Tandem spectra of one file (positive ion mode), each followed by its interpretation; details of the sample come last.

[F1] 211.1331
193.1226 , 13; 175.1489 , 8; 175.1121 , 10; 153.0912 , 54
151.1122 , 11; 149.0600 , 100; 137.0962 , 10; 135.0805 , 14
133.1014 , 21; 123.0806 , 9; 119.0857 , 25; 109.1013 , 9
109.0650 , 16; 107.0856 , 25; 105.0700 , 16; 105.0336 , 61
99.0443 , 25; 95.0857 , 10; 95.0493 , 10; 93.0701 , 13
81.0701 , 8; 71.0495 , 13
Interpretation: Ion formula C12H19O3+; adduct and structure open. Confidence 1.00. RT 3.2 min.
Annotated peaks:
  193.1226: C12H17O2+ loss of H2O
  175.1121: C12H15O+ loss of 2 H2O
  153.0912: C9H13O2+ loss of C3H6O
  151.1122: C10H15O+ loss of C2H4O2
  149.0600: C9H9O2+ loss of C3H10O
  137.0962: C9H13O+ loss of C3H6O2
  135.0805: C9H11O+ loss of C3H8O2
  133.1014: C10H13+ loss of C2H6O3
  123.0806: C8H11O+ loss of C4H8O2
  119.0857: C9H11+ loss of C3H8O3
  109.1013: C8H13+
  109.0650: C7H9O+
  107.0856: C8H11+
  105.0700: C8H9+
  105.0336: C7H5O+
  99.0443: C5H7O2+
  95.0857: C7H11+
  95.0493: C6H7O+
  93.0701: C7H9+
  81.0701: C6H9+
  71.0495: C4H7O+

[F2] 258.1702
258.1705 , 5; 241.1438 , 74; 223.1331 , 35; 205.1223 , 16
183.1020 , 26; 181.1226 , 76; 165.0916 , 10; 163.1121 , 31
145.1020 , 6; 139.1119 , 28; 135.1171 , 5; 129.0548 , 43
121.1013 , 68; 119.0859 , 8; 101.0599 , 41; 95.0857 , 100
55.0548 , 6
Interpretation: Ion formula C13H24NO4+; adduct and structure open. Confidence 1.00. RT 3.1 min.
Annotated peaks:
  258.1705: C13H24NO4+ (precursor)
  241.1438: C13H21O4+ loss of NH3
  223.1331: C13H19O3+ loss of H2O + NH3
  205.1223: C13H17O2+ loss of 2 H2O + NH3
  183.1020: C10H15O3+ loss of C3H9NO
  181.1226: C11H17O2+ loss of C2H7NO2
  165.0916: C10H13O2+ loss of C3H11NO2
  163.1121: C11H15O+ loss of C2H9NO3
  145.1020: C11H13+
  139.1119: C9H15O+
  135.1171: C10H15+
  129.0548: C6H9O3+
  121.1013: C9H13+
  119.0859: C9H11+
  101.0599: C5H9O2+
  95.0857: C7H11+
  55.0548: C4H7+

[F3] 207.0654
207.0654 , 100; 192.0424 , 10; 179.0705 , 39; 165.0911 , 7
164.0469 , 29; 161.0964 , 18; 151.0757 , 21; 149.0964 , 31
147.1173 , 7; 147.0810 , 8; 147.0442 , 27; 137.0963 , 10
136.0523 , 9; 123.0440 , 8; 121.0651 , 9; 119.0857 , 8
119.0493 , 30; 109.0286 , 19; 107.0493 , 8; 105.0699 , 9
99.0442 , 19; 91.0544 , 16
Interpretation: Ion formula C11H11O4+; adduct and structure open. Confidence 1.00. RT 3.2 min.
Annotated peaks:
  207.0654: C11H11O4+ (precursor)
  192.0424: C10H8O4+•
  179.0705: C10H11O3+ loss of CO
  164.0469: C9H8O3+•
  151.0757: C9H11O2+ loss of C2O2
  147.0442: C9H7O2+ loss of C2H4O2
  136.0523: C8H8O2+•
  123.0440: C7H7O2+ loss of C4H4O2
  121.0651: C8H9O+ loss of C3H2O3
  119.0857: C9H11+ loss of C2O4
  119.0493: C8H7O+ loss of C3H4O3
  109.0286: C6H5O2+ loss of C5H6O2
  107.0493: C7H7O+
  105.0699: C8H9+
  99.0442: C5H7O2+
  91.0544: C7H7+

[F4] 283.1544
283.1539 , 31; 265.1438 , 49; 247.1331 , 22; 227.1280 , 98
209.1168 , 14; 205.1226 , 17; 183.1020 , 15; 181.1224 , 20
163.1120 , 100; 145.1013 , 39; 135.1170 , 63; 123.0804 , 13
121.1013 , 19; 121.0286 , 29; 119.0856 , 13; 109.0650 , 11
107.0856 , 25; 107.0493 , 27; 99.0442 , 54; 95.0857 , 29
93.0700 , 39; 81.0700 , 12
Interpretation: Ion formula C15H23O5+; adduct and structure open. Confidence 1.00. RT 3.3 min.
Annotated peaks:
  283.1539: C15H23O5+ (precursor)
  265.1438: C15H21O4+ loss of H2O
  247.1331: C15H19O3+ loss of 2 H2O
  227.1280: C12H19O4+ loss of C3H4O
  209.1168: C12H17O3+ loss of C3H6O2
  205.1226: C13H17O2+ loss of C2H6O3
  183.1020: C10H15O3+
  181.1224: C11H17O2+
  163.1120: C11H15O+
  145.1013: C11H13+
  135.1170: C10H15+
  123.0804: C8H11O+
  121.1013: C9H13+
  121.0286: C7H5O2+
  119.0856: C9H11+
  109.0650: C7H9O+
  107.0856: C8H11+
  107.0493: C7H7O+
  99.0442: C5H7O2+
  95.0857: C7H11+
  93.0700: C7H9+
  81.0700: C6H9+

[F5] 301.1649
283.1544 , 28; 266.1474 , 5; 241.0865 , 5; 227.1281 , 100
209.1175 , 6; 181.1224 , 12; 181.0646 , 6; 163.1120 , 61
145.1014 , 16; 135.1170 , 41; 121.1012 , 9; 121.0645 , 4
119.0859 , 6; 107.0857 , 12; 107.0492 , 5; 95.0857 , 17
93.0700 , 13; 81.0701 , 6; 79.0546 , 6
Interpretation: C15H25O6+; most likely C15H24O6 as [M+H]+. No structure assigned. Confidence 0.75. RT 3.3 min.
Annotated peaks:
  283.1544: C15H23O5+ loss of H2O
  227.1281: C12H19O4+ loss of C3H6O2
  209.1175: C12H17O3+ loss of C3H8O3
  181.1224: C11H17O2+
  163.1120: C11H15O+
  145.1014: C11H13+
  135.1170: C10H15+
  121.1012: C9H13+
  121.0645: C8H9O+
  119.0859: C9H11+
  107.0857: C8H11+
  107.0492: C7H7O+
  95.0857: C7H11+
  93.0700: C7H9+
  81.0701: C6H9+
  79.0546: C6H7+

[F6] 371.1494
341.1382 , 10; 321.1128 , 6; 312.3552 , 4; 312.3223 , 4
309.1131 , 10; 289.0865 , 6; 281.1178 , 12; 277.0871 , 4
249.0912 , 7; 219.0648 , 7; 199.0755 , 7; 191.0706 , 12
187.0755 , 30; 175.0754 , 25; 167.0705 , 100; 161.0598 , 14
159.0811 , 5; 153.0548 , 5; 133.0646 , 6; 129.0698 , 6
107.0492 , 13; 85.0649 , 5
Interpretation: Ion formula probably C21H23O6+. Confidence 0.88. RT 3.2 min.
Annotated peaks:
  341.1382: C20H21O5+ loss of CH2O
  321.1128: C20H17O4+ loss of CH6O2
  309.1131: C19H17O4+ loss of C2H6O2
  289.0865: C19H13O3+ loss of C2H10O3
  281.1178: C18H17O3+ loss of C3H6O3
  277.0871: C18H13O3+ loss of C3H10O3
  249.0912: C17H13O2+
  219.0648: C12H11O4+
  199.0755: C13H11O2+
  191.0706: C11H11O3+
  187.0755: C12H11O2+
  175.0754: C11H11O2+
  167.0705: C9H11O3+
  161.0598: C10H9O2+
  159.0811: C11H11O+
  153.0548: C8H9O3+
  133.0646: C9H9O+
  129.0698: C10H9+
  107.0492: C7H7O+
  85.0649: C5H9O+

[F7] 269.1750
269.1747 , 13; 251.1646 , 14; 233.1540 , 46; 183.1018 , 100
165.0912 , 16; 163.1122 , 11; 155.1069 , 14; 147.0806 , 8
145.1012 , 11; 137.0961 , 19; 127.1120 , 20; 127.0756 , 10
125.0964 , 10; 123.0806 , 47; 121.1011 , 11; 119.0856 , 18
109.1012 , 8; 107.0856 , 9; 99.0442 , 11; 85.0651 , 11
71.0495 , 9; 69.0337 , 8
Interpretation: Ion formula C15H25O4+; adduct and structure open. Confidence 1.00. RT 3.3 min.
Annotated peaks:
  269.1747: C15H25O4+ (precursor)
  251.1646: C15H23O3+ loss of H2O
  233.1540: C15H21O2+ loss of 2 H2O
  183.1018: C10H15O3+ loss of C5H10O
  165.0912: C10H13O2+
  163.1122: C11H15O+
  155.1069: C9H15O2+
  147.0806: C10H11O+
  145.1012: C11H13+
  137.0961: C9H13O+
  127.1120: C8H15O+
  127.0756: C7H11O2+
  125.0964: C8H13O+
  123.0806: C8H11O+
  121.1011: C9H13+
  119.0856: C9H11+
  109.1012: C8H13+
  107.0856: C8H11+
  99.0442: C5H7O2+
  85.0651: C5H9O+
  71.0495: C4H7O+
  69.0337: C4H5O+

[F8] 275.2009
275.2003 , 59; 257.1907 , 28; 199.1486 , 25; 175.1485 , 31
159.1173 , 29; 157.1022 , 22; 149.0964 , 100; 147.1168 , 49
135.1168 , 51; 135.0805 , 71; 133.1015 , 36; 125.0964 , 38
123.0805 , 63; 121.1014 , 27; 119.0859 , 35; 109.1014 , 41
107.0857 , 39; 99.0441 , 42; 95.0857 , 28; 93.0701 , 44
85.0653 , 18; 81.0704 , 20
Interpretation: Ion formula C18H27O2+; adduct and structure open. Confidence 1.00. RT 3.2 min.
Annotated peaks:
  275.2003: C18H27O2+ (precursor)
  257.1907: C18H25O+ loss of H2O
  199.1486: C15H19+ loss of C3H8O2
  175.1485: C13H19+
  159.1173: C12H15+
  157.1022: C12H13+
  149.0964: C10H13O+
  147.1168: C11H15+
  135.1168: C10H15+
  135.0805: C9H11O+
  133.1015: C10H13+
  125.0964: C8H13O+
  123.0805: C8H11O+
  121.1014: C9H13+
  119.0859: C9H11+
  109.1014: C8H13+
  107.0857: C8H11+
  99.0441: C5H7O2+
  95.0857: C7H11+
  93.0701: C7H9+
  85.0653: C5H9O+
  81.0704: C6H9+

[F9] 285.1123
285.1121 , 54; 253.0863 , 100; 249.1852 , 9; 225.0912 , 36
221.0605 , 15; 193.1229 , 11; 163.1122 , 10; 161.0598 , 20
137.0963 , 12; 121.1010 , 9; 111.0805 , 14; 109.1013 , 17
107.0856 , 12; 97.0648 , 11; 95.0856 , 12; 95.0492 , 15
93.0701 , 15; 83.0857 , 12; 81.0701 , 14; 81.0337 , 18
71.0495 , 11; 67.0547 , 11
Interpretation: Ion formula C17H17O4+; adduct and structure open. Confidence 1.00. RT 3.3 min.
Annotated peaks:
  285.1121: C17H17O4+ (precursor)
  253.0863: C16H13O3+ loss of CH4O
  225.0912: C15H13O2+ loss of C2H4O2
  221.0605: C15H9O2+ loss of C2H8O2
  161.0598: C10H9O2+
  137.0963: C9H13O+
  121.1010: C9H13+
  111.0805: C7H11O+
  107.0856: C8H11+
  97.0648: C6H9O+
  95.0856: C7H11+
  95.0492: C6H7O+
  93.0701: C7H9+
  83.0857: C6H11+
  81.0701: C6H9+
  81.0337: C5H5O+
  71.0495: C4H7O+
  67.0547: C5H7+

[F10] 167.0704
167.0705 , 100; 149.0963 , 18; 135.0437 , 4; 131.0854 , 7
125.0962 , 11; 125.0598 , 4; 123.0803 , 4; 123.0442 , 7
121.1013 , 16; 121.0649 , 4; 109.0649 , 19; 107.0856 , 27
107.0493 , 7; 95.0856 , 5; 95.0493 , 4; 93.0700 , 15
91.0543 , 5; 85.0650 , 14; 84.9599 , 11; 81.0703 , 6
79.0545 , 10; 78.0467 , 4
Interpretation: Ion formula C9H11O3+; adduct and structure open. May be an in-source fragment. Confidence 1.00. RT 3.2 min.
Annotated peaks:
  167.0705: C9H11O3+ (precursor)
  135.0437: C8H7O2+ loss of CH4O
  125.0598: C7H9O2+ loss of C2H2O
  123.0803: C8H11O+ loss of CO2
  123.0442: C7H7O2+ loss of C2H4O
  121.0649: C8H9O+ loss of CH2O2
  109.0649: C7H9O+ loss of C2H2O2
  107.0493: C7H7O+ loss of C2H4O2
  95.0856: C7H11+ loss of C2O3
  95.0493: C6H7O+ loss of C3H4O2
  93.0700: C7H9+ loss of C2H2O3
  91.0543: C7H7+ loss of C2H4O3
  85.0650: C5H9O+ loss of C4H2O2
  81.0703: C6H9+ loss of C3H2O3
  79.0545: C6H7+ loss of C3H4O3
  78.0467: C6H6+•

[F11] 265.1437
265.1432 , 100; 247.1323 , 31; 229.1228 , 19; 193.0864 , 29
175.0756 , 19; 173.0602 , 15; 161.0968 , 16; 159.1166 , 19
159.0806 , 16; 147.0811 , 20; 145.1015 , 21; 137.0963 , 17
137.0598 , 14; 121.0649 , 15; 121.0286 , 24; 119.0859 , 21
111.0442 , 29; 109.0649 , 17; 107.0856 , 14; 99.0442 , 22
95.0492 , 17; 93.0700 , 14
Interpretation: Ion formula C15H21O4+; adduct and structure open. Confidence 1.00. RT 3.1 min.
Annotated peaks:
  265.1432: C15H21O4+ (precursor)
  247.1323: C15H19O3+ loss of H2O
  229.1228: C15H17O2+ loss of 2 H2O
  193.0864: C11H13O3+ loss of C4H8O
  175.0756: C11H11O2+ loss of C4H10O2
  161.0968: C11H13O+
  159.1166: C12H15+
  159.0806: C11H11O+
  147.0811: C10H11O+
  145.1015: C11H13+
  137.0963: C9H13O+
  137.0598: C8H9O2+
  121.0649: C8H9O+
  121.0286: C7H5O2+
  119.0859: C9H11+
  111.0442: C6H7O2+
  109.0649: C7H9O+
  107.0856: C8H11+
  99.0442: C5H7O2+
  95.0492: C6H7O+
  93.0700: C7H9+

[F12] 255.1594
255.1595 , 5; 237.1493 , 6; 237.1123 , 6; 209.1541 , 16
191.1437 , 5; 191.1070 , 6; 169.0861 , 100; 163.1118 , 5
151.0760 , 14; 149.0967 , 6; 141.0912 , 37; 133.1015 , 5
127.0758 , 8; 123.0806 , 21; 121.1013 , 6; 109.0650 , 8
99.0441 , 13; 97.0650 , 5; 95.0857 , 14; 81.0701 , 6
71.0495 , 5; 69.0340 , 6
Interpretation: Ion formula C14H23O4+; adduct and structure open. Confidence 1.00. RT 3.2 min.
Annotated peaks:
  255.1595: C14H23O4+ (precursor)
  237.1493: C14H21O3+ loss of H2O
  209.1541: C13H21O2+ loss of CH2O2
  191.1437: C13H19O+ loss of CH2O2 + H2O
  191.1070: C12H15O2+ loss of C2H8O2
  169.0861: C9H13O3+ loss of C5H10O
  163.1118: C11H15O+ loss of C3H8O3
  151.0760: C9H11O2+
  149.0967: C10H13O+
  141.0912: C8H13O2+
  133.1015: C10H13+
  127.0758: C7H11O2+
  123.0806: C8H11O+
  121.1013: C9H13+
  109.0650: C7H9O+
  99.0441: C5H7O2+
  97.0650: C6H9O+
  95.0857: C7H11+
  81.0701: C6H9+
  71.0495: C4H7O+
  69.0340: C4H5O+

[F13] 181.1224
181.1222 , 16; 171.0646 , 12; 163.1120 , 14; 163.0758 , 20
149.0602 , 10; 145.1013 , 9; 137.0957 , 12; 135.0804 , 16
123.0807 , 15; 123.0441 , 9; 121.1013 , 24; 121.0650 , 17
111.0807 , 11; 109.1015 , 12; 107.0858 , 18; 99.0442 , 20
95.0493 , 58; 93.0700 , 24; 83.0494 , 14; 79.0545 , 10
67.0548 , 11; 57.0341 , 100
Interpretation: Ion formula C11H17O2+; adduct and structure open. May be an in-source fragment. Confidence 0.99. RT 3.2 min.
Annotated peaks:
  181.1222: C11H17O2+ (precursor)
  163.1120: C11H15O+ loss of H2O
  145.1013: C11H13+ loss of 2 H2O
  137.0957: C9H13O+ loss of C2H4O
  135.0804: C9H11O+ loss of C2H6O
  123.0807: C8H11O+ loss of C3H6O
  123.0441: C7H7O2+ loss of C4H10
  121.1013: C9H13+ loss of C2H4O2
  121.0650: C8H9O+ loss of C3H8O
  111.0807: C7H11O+ loss of C4H6O
  109.1015: C8H13+ loss of C3H4O2
  107.0858: C8H11+ loss of C3H6O2
  99.0442: C5H7O2+ loss of C6H10
  95.0493: C6H7O+ loss of C5H10O
  93.0700: C7H9+ loss of C4H8O2
  83.0494: C5H7O+ loss of C6H10O
  79.0545: C6H7+
  67.0548: C5H7+
  57.0341: C3H5O+

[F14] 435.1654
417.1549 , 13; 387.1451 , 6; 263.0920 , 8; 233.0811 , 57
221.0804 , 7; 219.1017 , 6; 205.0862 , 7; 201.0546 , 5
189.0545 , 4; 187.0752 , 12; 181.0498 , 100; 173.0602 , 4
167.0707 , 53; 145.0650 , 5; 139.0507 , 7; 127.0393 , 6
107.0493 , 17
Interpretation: C22H27O9+; most likely C22H26O9 as [M+H]+. No structure assigned. Confidence 0.97. RT 3.1 min.
Structure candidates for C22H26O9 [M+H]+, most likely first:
  Ciwujiatone, COc1cc(C(=O)C2COC(c3cc(OC)c(O)c(OC)c3)C2CO)cc(OC)c1O (0.45)
  COc1cc(C2OCC3C2COC3(O)c2cc(OC)c(O)c(OC)c2)cc(OC)c1O (in silico) (0.03)
  not listed (0.52)
Annotated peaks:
  417.1549: C22H25O8+ loss of H2O
  387.1451: C21H23O7+ loss of CH4O2
  263.0920: C14H15O5+
  233.0811: C13H13O4+
  221.0804: C12H13O4+
  219.1017: C13H15O3+
  205.0862: C12H13O3+
  201.0546: C12H9O3+
  189.0545: C11H9O3+
  187.0752: C12H11O2+
  181.0498: C9H9O4+
  173.0602: C11H9O2+
  167.0707: C9H11O3+
  145.0650: C10H9O+
  127.0393: C6H7O3+
  107.0493: C7H7O+

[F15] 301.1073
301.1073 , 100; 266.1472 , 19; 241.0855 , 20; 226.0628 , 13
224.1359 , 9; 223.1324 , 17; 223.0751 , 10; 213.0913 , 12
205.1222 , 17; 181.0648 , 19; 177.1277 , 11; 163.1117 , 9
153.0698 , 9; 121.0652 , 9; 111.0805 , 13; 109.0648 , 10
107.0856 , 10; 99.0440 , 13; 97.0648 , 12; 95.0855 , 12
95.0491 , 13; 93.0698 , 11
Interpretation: Ion formula C17H17O5+; adduct and structure open. Confidence 0.97. RT 3.2 min.
Annotated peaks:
  301.1073: C17H17O5+ (precursor)
  241.0855: C15H13O3+ loss of C2H4O2
  226.0628: C14H10O3+•
  223.0751: C15H11O2+ loss of C2H6O3
  213.0913: C14H13O2+ loss of C3H4O3
  181.0648: C13H9O+
  153.0698: C12H9+
  121.0652: C8H9O+
  111.0805: C7H11O+
  109.0648: C7H9O+
  107.0856: C8H11+
  99.0440: C5H7O2+
  97.0648: C6H9O+
  95.0855: C7H11+
  95.0491: C6H7O+
  93.0698: C7H9+

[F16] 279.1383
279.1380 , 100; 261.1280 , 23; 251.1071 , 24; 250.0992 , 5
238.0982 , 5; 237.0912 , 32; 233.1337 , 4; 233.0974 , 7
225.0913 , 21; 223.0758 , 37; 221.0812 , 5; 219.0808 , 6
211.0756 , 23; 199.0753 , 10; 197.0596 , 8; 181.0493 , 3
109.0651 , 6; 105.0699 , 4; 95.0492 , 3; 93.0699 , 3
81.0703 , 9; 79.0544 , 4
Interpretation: Ion formula C19H19O2+; adduct and structure open. Confidence 1.00. RT 3.1 min.
Annotated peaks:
  279.1380: C19H19O2+ (precursor)
  261.1280: C19H17O+ loss of H2O
  251.1071: C17H15O2+ loss of C2H4
  250.0992: C17H14O2+•
  238.0982: C16H14O2+•
  237.0912: C16H13O2+ loss of C3H6
  233.1337: C18H17+ loss of CH2O2
  233.0974: C17H13O+ loss of C2H6O
  225.0913: C15H13O2+ loss of C4H6
  223.0758: C15H11O2+ loss of C4H8
  219.0808: C16H11O+ loss of C3H8O
  211.0756: C14H11O2+ loss of C5H8
  199.0753: C13H11O2+ loss of C6H8
  197.0596: C13H9O2+ loss of C6H10
  109.0651: C7H9O+
  105.0699: C8H9+
  95.0492: C6H7O+
  93.0699: C7H9+
  81.0703: C6H9+
  79.0544: C6H7+

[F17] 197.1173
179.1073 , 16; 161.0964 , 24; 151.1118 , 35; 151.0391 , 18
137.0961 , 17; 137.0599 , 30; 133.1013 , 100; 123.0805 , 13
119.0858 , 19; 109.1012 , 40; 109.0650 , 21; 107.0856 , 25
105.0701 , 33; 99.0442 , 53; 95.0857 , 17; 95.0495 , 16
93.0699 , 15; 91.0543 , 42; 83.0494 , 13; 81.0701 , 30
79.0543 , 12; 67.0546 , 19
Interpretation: Ion formula C11H17O3+; adduct and structure open. Confidence 1.00. RT 3.3 min.
Structure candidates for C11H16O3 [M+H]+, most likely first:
  Loliolide, CC1(C)CC(O)CC2(C)OC(=O)C=C12 (0.26)
  1-oxacyclododec-9-ene-2,12-dione, O=C1CC=CCCCCCCC(=O)O1 (0.04)
  not listed (0.70)
Annotated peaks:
  179.1073: C11H15O2+ loss of H2O
  161.0964: C11H13O+ loss of 2 H2O
  151.1118: C10H15O+ loss of CH2O2
  137.0961: C9H13O+ loss of C2H4O2
  137.0599: C8H9O2+ loss of C3H8O
  133.1013: C10H13+ loss of CH2O2 + H2O
  123.0805: C8H11O+ loss of C3H6O2
  119.0858: C9H11+ loss of C2H6O3
  109.1012: C8H13+ loss of C3H4O3
  109.0650: C7H9O+ loss of C4H8O2
  107.0856: C8H11+ loss of C3H6O3
  105.0701: C8H9+ loss of C3H8O3
  99.0442: C5H7O2+ loss of C6H10O
  95.0857: C7H11+
  95.0495: C6H7O+
  93.0699: C7H9+
  91.0543: C7H7+
  83.0494: C5H7O+
  81.0701: C6H9+
  79.0543: C6H7+
  67.0546: C5H7+

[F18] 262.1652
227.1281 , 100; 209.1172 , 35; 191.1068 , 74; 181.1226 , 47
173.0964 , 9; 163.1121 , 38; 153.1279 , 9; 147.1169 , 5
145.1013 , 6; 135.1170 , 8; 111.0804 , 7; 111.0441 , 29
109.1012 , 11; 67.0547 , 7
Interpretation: C12H24NO5+; most likely C12H20O5 as [M+NH4]+. No structure assigned. Confidence 0.98. RT 3.2 min.
Structure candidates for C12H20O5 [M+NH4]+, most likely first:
  4-Oxododecanedioic acid, O=C(O)CCCCCCCC(=O)CCC(=O)O (0.30)
  6-Oxododecanedioic acid, O=C(O)CCCCCC(=O)CCCCC(=O)O (0.04)
  not listed (0.66)
Annotated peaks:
  227.1281: C12H19O4+ loss of H2O + NH3
  209.1172: C12H17O3+ loss of 2 H2O + NH3
  191.1068: C12H15O2+ loss of H9NO3
  181.1226: C11H17O2+ loss of CH7NO3
  173.0964: C12H13O+ loss of H11NO4
  163.1121: C11H15O+ loss of CH9NO4
  153.1279: C10H17O+
  147.1169: C11H15+
  145.1013: C11H13+
  135.1170: C10H15+
  111.0804: C7H11O+
  111.0441: C6H7O2+
  109.1012: C8H13+
  67.0547: C5H7+

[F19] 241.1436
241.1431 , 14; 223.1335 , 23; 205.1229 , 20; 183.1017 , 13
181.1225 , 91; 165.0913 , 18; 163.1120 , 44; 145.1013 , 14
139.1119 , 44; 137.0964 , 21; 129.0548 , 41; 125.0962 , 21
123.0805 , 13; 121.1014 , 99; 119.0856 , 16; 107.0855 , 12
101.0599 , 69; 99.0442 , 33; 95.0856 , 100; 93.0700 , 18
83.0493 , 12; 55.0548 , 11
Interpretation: Ion formula C13H21O4+; adduct and structure open. Confidence 0.99. RT 3.1 min.
Annotated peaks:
  241.1431: C13H21O4+ (precursor)
  223.1335: C13H19O3+ loss of H2O
  205.1229: C13H17O2+ loss of 2 H2O
  183.1017: C10H15O3+ loss of C3H6O
  181.1225: C11H17O2+ loss of C2H4O2
  165.0913: C10H13O2+ loss of C3H8O2
  163.1120: C11H15O+ loss of C2H6O3
  145.1013: C11H13+ loss of C2H8O4
  139.1119: C9H15O+
  137.0964: C9H13O+
  129.0548: C6H9O3+
  125.0962: C8H13O+
  123.0805: C8H11O+
  121.1014: C9H13+
  119.0856: C9H11+
  107.0855: C8H11+
  101.0599: C5H9O2+
  99.0442: C5H7O2+
  95.0856: C7H11+
  93.0700: C7H9+
  83.0493: C5H7O+
  55.0548: C4H7+

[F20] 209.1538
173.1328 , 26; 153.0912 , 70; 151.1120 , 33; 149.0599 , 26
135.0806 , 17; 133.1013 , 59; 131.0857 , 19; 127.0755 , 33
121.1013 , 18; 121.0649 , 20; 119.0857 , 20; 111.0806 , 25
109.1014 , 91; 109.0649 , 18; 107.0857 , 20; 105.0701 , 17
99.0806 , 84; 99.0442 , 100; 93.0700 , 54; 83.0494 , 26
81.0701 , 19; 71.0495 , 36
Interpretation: Ion formula C13H21O2+; adduct and structure open. May be an in-source fragment. Confidence 1.00. RT 3.2 min.
Annotated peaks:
  173.1328: C13H17+ loss of 2 H2O
  153.0912: C9H13O2+ loss of C4H8
  151.1120: C10H15O+ loss of C3H6O
  135.0806: C9H11O+ loss of C4H10O
  133.1013: C10H13+ loss of C3H8O2
  131.0857: C10H11+ loss of C3H10O2
  127.0755: C7H11O2+ loss of C6H10
  121.1013: C9H13+ loss of C4H8O2
  121.0649: C8H9O+ loss of C5H12O
  119.0857: C9H11+ loss of C4H10O2
  111.0806: C7H11O+ loss of C6H10O
  109.1014: C8H13+
  109.0649: C7H9O+
  107.0857: C8H11+
  105.0701: C8H9+
  99.0806: C6H11O+
  99.0442: C5H7O2+
  93.0700: C7H9+
  83.0494: C5H7O+
  81.0701: C6H9+
  71.0495: C4H7O+

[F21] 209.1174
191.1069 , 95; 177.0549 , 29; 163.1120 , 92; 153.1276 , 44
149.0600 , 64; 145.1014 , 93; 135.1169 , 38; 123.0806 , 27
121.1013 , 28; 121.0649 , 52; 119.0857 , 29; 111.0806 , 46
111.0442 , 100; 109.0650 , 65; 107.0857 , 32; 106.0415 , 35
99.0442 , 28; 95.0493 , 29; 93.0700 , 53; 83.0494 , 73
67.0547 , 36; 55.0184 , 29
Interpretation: Ion formula C12H17O3+; adduct and structure open. May be an in-source fragment. Confidence 1.00. RT 3.2 min.
Annotated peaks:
  191.1069: C12H15O2+ loss of H2O
  163.1120: C11H15O+ loss of CH2O2
  153.1276: C10H17O+ loss of C2O2
  149.0600: C9H9O2+ loss of C3H8O
  145.1014: C11H13+ loss of CH2O2 + H2O
  135.1169: C10H15+ loss of C2H2O3
  123.0806: C8H11O+ loss of C4H6O2
  121.1013: C9H13+ loss of C3H4O3
  121.0649: C8H9O+ loss of C4H8O2
  119.0857: C9H11+ loss of C3H6O3
  111.0806: C7H11O+ loss of C5H6O2
  111.0442: C6H7O2+ loss of C6H10O
  109.0650: C7H9O+
  107.0857: C8H11+
  106.0415: C7H6O+•
  99.0442: C5H7O2+
  95.0493: C6H7O+
  93.0700: C7H9+
  83.0494: C5H7O+
  67.0547: C5H7+
  55.0184: C3H3O+

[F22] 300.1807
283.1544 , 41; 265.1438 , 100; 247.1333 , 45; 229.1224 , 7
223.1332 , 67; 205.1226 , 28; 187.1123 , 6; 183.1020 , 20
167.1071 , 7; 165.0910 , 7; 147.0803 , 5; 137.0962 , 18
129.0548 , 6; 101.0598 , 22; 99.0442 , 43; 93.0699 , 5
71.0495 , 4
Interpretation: C15H26NO5+; most likely C15H22O5 as [M+NH4]+. No structure assigned. Confidence 0.99. RT 3.2 min.
Structure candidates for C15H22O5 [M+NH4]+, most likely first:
  2,5,8,11,14-Pentadecanepentone, CC(=O)CCC(=O)CCC(=O)CCC(=O)CCC(C)=O (0.13)
  not listed (0.87)
Annotated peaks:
  283.1544: C15H23O5+ loss of NH3
  265.1438: C15H21O4+ loss of H2O + NH3
  247.1333: C15H19O3+ loss of 2 H2O + NH3
  229.1224: C15H17O2+ loss of H9NO3
  223.1332: C13H19O3+ loss of C2H7NO2
  205.1226: C13H17O2+ loss of C2H9NO3
  187.1123: C13H15O+
  183.1020: C10H15O3+
  167.1071: C10H15O2+
  165.0910: C10H13O2+
  147.0803: C10H11O+
  137.0962: C9H13O+
  129.0548: C6H9O3+
  101.0598: C5H9O2+
  99.0442: C5H7O2+
  93.0699: C7H9+
  71.0495: C4H7O+

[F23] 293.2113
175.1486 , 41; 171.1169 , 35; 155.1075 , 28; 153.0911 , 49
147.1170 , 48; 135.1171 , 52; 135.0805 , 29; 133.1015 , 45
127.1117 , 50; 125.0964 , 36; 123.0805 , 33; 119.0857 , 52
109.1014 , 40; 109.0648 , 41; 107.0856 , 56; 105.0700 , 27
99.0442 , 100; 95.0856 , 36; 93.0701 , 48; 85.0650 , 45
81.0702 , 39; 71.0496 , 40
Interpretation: Ion formula C18H29O3+; adduct and structure open. Confidence 1.00. RT 3.1 min.
Annotated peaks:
  175.1486: C13H19+
  155.1075: C9H15O2+
  153.0911: C9H13O2+
  147.1170: C11H15+
  135.1171: C10H15+
  135.0805: C9H11O+
  133.1015: C10H13+
  127.1117: C8H15O+
  125.0964: C8H13O+
  123.0805: C8H11O+
  119.0857: C9H11+
  109.1014: C8H13+
  109.0648: C7H9O+
  107.0856: C8H11+
  105.0700: C8H9+
  99.0442: C5H7O2+
  95.0856: C7H11+
  93.0701: C7H9+
  85.0650: C5H9O+
  81.0702: C6H9+
  71.0496: C4H7O+

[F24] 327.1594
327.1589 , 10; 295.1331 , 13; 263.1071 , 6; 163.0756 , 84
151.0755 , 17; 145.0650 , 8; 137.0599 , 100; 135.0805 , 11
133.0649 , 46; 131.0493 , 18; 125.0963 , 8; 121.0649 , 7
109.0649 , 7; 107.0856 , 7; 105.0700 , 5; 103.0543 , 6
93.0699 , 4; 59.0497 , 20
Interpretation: Ion formula C20H23O4+; adduct and structure open. Confidence 1.00. RT 3.1 min.
Structure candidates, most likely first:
  Secoisolariciresinol, COc1cc(CC(CO)C(CO)Cc2ccc(O)c(OC)c2)ccc1O as [M+H-2H2O]+ (0.30)
  COc1ccc2c(c1)CC(C1COc3ccc(OC)cc3C1)CO2 as [M+H]+ (0.03)
  not listed (0.67)
Annotated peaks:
  327.1589: C20H23O4+ (precursor)
  295.1331: C19H19O3+ loss of CH4O
  263.1071: C18H15O2+ loss of C2H8O2
  163.0756: C10H11O2+
  151.0755: C9H11O2+
  145.0650: C10H9O+
  137.0599: C8H9O2+
  135.0805: C9H11O+
  133.0649: C9H9O+
  131.0493: C9H7O+
  125.0963: C8H13O+
  121.0649: C8H9O+
  109.0649: C7H9O+
  107.0856: C8H11+
  105.0700: C8H9+
  103.0543: C8H7+
  93.0699: C7H9+
  59.0497: C3H7O+

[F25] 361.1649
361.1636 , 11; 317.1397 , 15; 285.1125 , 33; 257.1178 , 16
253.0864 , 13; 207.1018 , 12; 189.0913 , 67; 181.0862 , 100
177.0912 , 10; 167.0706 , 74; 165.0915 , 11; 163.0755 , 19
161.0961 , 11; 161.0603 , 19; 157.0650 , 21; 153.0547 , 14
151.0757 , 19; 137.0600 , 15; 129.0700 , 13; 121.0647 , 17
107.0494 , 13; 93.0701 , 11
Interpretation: Ion formula C20H25O6+; adduct and structure open. Confidence 1.00. RT 3.2 min.
Annotated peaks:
  361.1636: C20H25O6+ (precursor)
  317.1397: C18H21O5+ loss of C2H4O
  285.1125: C17H17O4+ loss of C3H8O2
  257.1178: C16H17O3+
  207.1018: C12H15O3+
  189.0913: C12H13O2+
  181.0862: C10H13O3+
  177.0912: C11H13O2+
  167.0706: C9H11O3+
  165.0915: C10H13O2+
  163.0755: C10H11O2+
  161.0961: C11H13O+
  161.0603: C10H9O2+
  157.0650: C11H9O+
  153.0547: C8H9O3+
  151.0757: C9H11O2+
  137.0600: C8H9O2+
  129.0700: C10H9+
  121.0647: C8H9O+
  107.0494: C7H7O+
  93.0701: C7H9+

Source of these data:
Species: Homo sapiens
Mass spectrometer: Q Exactive
Sample metadata: material: skin swab
Project: Pharm vs Control Skin study
